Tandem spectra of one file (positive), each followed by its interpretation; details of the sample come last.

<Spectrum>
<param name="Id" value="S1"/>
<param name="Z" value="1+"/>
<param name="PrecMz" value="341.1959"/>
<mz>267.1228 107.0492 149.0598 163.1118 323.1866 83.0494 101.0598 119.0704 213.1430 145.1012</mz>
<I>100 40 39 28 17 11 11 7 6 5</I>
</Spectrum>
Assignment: Ion formula C18H29O6+; adduct and structure open. Confidence 0.98. Retention time: 9.5 min.
Peak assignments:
  83.0494 C5H7O+
  101.0598 C5H9O2+
  107.0492 C7H7O+
  119.0704 C5H11O3+
  145.1012 C11H13+ (C7H16O6 lost)
  149.0598 C9H9O2+ (C9H20O4 lost)
  163.1118 C11H15O+ (C7H14O5 lost)
  267.1228 C14H19O5+ (C4H10O lost)

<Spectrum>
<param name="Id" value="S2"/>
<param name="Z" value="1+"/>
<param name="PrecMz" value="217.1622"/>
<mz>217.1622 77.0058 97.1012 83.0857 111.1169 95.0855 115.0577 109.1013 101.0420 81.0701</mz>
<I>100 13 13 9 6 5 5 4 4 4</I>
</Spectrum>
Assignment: Ion C12H25OS+, likely [M+H]+ of C12H24OS; structure open. Confidence 0.98. Retention time: 9.5 min.
Peak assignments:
  77.0058 C2H5OS+ (C10H20 lost)
  81.0701 C6H9+ (C6H16OS lost)
  83.0857 C6H11+ (C6H14OS lost)
  95.0855 C7H11+ (C5H14OS lost)
  97.1012 C7H13+ (C5H12OS lost)
  101.0420 C5H9S+ (C7H16O lost)
  109.1013 C8H13+ (C4H12OS lost)
  111.1169 C8H15+ (C4H10OS lost)
  115.0577 C6H11S+ (C6H14O lost)
  217.1622 precursor

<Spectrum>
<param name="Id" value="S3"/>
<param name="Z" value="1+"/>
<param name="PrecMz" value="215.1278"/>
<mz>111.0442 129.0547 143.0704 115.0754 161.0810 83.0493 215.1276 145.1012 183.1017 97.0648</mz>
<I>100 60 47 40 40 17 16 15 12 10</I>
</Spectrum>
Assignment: Ion formula C11H19O4+; adduct and structure open. Confidence 0.99. Retention time: 9.6 min.
Peak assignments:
  83.0493 C5H7O+ (C6H12O3 lost)
  97.0648 C6H9O+ (C5H10O3 lost)
  111.0442 C6H7O2+ (C5H12O2 lost)
  115.0754 C6H11O2+ (C5H8O2 lost)
  129.0547 C6H9O3+ (C5H10O lost)
  143.0704 C7H11O3+ (C4H8O lost)
  161.0810 C7H13O4+ (C4H6 lost)
  183.1017 C10H15O3+ (CH4O lost)
  215.1276 precursor

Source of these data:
Source given for the study: environmental samples
Acquired on: Q Exactive
Study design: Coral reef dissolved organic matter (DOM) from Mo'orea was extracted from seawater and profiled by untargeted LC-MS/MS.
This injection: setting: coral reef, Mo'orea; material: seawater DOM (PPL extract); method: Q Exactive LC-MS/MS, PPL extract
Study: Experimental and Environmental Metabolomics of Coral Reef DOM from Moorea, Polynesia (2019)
